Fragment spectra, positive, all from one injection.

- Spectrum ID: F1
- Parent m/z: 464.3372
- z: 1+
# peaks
149.0962 [0.26] = C10H13O+
163.1127 [0.08] = C11H15O+
190.1227 [0.23] = C12H16NO+
191.1069 [0.42] = C12H15O2+
232.1336 [0.26] = C14H18NO2+
250.1440 [0.89] = C14H20NO3+
278.1388 [0.27] = C15H20NO4+
306.2058 [0.18] = C18H28NO3+
352.2132 [0.13] = C19H30NO5+
464.3377 [1.00] = C27H46NO5+ (precursor)
Call: The ion is C27H46NO5+. Observed at 11.5 min.

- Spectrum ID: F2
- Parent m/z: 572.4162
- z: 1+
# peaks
149.0600 [0.65] = C9H9O2+
177.0549 [0.14] = C10H9O3+
195.0656 [0.16] = C10H11O4+
221.0452 [0.62] = C11H9O5+
225.1124 [0.28] = C12H17O4+
227.0920 [0.27] = C11H15O5+
239.0555 [1.00] = C11H11O6+
253.1065 [0.12] = C13H17O5+
295.1174 [0.19] = C15H19O6+
313.1286 [0.19] = C15H21O7+
Call: Likely formula C31H54O8 ([M+NH4]+, ion C31H58NO8+). Observed at 11.6 min.

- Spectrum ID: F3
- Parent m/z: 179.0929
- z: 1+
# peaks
95.0605 [0.24] = C5H7N2+
120.0559 [0.06] = C6H6N3+
137.0823 [1.00] = C6H9N4+
179.0929 [0.16] = C8H11N4O+ (precursor)
Call: The ion is C8H11N4O+. Observed at 11.6 min.

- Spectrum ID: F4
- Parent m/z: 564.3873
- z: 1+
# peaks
212.1281 [0.04] = C11H18NO3+
240.1223 [0.06]
258.1336 [0.26] = C12H20NO5+
280.1544 [0.13] = C15H22NO4+
309.2780 [0.04]
370.2603 [0.25] = C20H36NO5+
392.2407 [0.22] = C20H35NNaO5+
482.3865 [0.22]
504.3664 [0.54] = C28H51NNaO5+
564.3879 [1.00] = C30H55NNaO7+ (precursor)
Call: Likely formula C30H55NO7 ([M+Na]+, ion C30H55NNaO7+). Observed at 11.6 min.

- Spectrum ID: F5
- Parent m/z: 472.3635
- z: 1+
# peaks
125.0599 [0.17] = C7H9O2+
135.0442 [0.07] = C8H7O2+
153.0548 [0.30] = C8H9O3+
171.0654 [1.00] = C8H11O4+
Call: Likely formula C26H46O6 ([M+NH4]+, ion C26H50NO6+). Observed at 11.8 min.

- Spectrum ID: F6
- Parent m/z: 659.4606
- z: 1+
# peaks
223.1443 [0.04] = C12H19N2O2+
269.1497 [0.08] = C13H21N2O4+
333.1420 [0.17] = C15H22N2NaO5+
334.1262 [0.09] = C15H21NNaO6+
357.2520 [0.04] = C20H34N2NaO2+
381.2738 [0.04] = C19H38N2NaO4+
417.2729 [0.09] = C22H38N2NaO4+
547.3360 [0.10] = C28H48N2NaO7+
599.4410 [0.05] = C34H60N2NaO5+
659.4612 [1.00] = C36H64N2NaO7+ (precursor)
Call: Likely formula C36H64N2O7 ([M+Na]+, ion C36H64N2NaO7+). Observed at 11.8 min.

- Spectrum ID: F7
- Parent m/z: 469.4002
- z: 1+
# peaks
109.1014 [0.06] = C8H13+
136.1119 [0.26] = C9H14N+
150.0916 [0.06] = C9H12NO+
155.1064 [0.13] = C9H15O2+
164.1075 [0.16] = C10H14NO+
168.1024 [0.08] = C9H14NO2+
182.1173 [0.36] = C10H16NO2+
200.1284 [0.06] = C10H18NO3+
210.1127 [0.74] = C11H16NO3+
228.1233 [1.00] = C11H18NO4+
Call: C27H53N2O4+ fits the precursor and fragments; [M+H]+ of C27H52N2O4. Structure not assigned. Observed at 11.8 min.

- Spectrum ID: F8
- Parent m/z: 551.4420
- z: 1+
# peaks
151.1236 [0.17] = C9H15N2+
179.1181 [0.19] = C10H15N2O+
197.1285 [0.31] = C10H17N2O2+
225.1237 [1.00] = C11H17N2O3+
243.1339 [0.26] = C11H19N2O4+
309.2540 [0.26] = C18H33N2O2+
337.2486 [0.40] = C19H33N2O3+
355.2591 [0.41] = C19H35N2O4+
467.3859 [0.35] = C27H51N2O4+
551.4453 [0.50] = C32H59N2O5+ (precursor)
Call: Best ion formula, uncertain: C32H59N2O5+. Likely class: Carboxylic acids and derivatives. Observed at 12.0 min.

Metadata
Source: Pseudo-nitzschia multiseries
Instrument: Q-Exactive
Study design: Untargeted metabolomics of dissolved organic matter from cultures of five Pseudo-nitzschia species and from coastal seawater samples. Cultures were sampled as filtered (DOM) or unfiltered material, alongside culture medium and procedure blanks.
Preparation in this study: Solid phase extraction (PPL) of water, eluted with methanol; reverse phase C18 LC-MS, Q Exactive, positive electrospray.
Material: culture dissolved organic matter
Extract: unfiltered
Dataset: Pseudonitzschia Metabolomes
